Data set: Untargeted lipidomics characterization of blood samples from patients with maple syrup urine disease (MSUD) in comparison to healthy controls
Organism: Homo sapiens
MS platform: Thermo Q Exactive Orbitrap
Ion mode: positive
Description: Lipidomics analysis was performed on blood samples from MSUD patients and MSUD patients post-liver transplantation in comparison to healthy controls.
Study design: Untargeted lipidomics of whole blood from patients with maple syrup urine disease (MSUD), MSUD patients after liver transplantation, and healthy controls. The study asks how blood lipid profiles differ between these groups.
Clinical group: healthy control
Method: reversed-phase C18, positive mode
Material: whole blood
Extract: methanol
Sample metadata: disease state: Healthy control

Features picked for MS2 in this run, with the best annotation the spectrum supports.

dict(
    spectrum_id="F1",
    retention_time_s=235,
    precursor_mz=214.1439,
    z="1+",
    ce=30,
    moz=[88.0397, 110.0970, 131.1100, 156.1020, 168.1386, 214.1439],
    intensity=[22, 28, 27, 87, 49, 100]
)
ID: Ion C11H20NO3+, likely [M+H]+ of C11H19NO3; structure open.
Chance of each structure for C11H19NO3 [M+H]+: CC(=O)CC(C)NC1(C(=O)O)CCCC1 (in silico), p=0.20; other, p=0.80
Annotated peaks: 88.0397 C3H6NO2+; 110.0970 C7H12N+; 156.1020 C8H14NO2+ loss of C3H6O; 168.1386 C10H18NO+ loss of CH2O2; 214.1439 C11H20NO3+ (precursor)

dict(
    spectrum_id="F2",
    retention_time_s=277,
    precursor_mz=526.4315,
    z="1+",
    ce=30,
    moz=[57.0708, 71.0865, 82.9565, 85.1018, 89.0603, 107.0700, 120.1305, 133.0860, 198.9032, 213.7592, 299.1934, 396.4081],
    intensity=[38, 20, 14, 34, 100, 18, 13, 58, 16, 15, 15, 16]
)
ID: Ion C27H60NO8+, likely [M+NH4]+ of C27H56O8; structure open. Likely class: Organooxygen compounds.
Chance of each structure for C27H56O8 [M+NH4]+: CCCCCCCCCCCCCOCCOCCOCCOCCOCCOCCOCCO, p=0.61; CC(C)CCCCCCCCCCOCCOCCOCCOCCOCCOCCOCCO, p=0.04; other, p=0.35
Annotated peaks: 57.0708 C4H9+; 71.0865 C5H11+; 85.1018 C6H13+; 107.0700 C4H11O3+

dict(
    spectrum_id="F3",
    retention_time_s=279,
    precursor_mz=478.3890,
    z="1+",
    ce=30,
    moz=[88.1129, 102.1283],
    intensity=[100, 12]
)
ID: Ion formula C29H52NO4+; adduct and structure open.
Annotated peaks: 88.1129 C5H14N+; 102.1283 C6H16N+

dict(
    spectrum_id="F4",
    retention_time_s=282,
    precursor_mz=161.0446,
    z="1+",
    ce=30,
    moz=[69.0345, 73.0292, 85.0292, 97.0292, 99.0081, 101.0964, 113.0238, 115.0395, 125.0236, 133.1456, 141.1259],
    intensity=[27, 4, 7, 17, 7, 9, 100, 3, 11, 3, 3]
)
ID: Tentative composition C6H9O5+.
Annotated peaks: 69.0345 C4H5O+ loss of C2H4O4; 85.0292 C4H5O2+ loss of C2H4O3; 97.0292 C5H5O2+ loss of CH2O2 + H2O; 99.0081 C4H3O3+ loss of C2H6O2; 113.0238 C5H5O3+ loss of CH4O2; 125.0236 C6H5O3+ loss of 2 H2O

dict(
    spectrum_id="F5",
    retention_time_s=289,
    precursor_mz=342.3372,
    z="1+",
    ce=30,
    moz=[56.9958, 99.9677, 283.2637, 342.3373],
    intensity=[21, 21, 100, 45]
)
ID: Ion formula C21H44NO2+; adduct and structure open.
Chance of each structure for C21H44NO2 [M]+: hexadecanoylcholine, CCCCCCCCCCCCCCCC(=O)OCC[N+](C)(C)C, p=0.22; other, p=0.78
Annotated peaks: 283.2637 C18H35O2+ loss of C3H9N; 342.3373 C21H44NO2+ (precursor)

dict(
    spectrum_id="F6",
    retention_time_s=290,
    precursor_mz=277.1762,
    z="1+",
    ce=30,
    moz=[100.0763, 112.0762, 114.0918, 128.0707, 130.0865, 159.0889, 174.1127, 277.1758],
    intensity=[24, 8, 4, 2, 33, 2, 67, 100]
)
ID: Ion C12H25N2O5+, likely [M+H]+ of C12H24N2O5; structure open. Likely class: Oxazinanes.
Chance of each structure for C12H24N2O5 [M+H]+: [O-][N+]1(CCOCC[N+]2([O-])CCOCC2)CCOCC1 (in silico), p=0.15; 4-[2-(2-morpholin-4-yloxyethoxy)ethoxy]morpholine, C(CON1CCOCC1)OCCON1CCOCC1, p=0.04; other, p=0.81
Annotated peaks: 100.0763 C5H10NO+; 112.0762 C6H10NO+; 114.0918 C6H12NO+; 130.0865 C6H12NO2+; 174.1127 C8H16NO3+; 277.1758 C12H25N2O5+ (precursor)
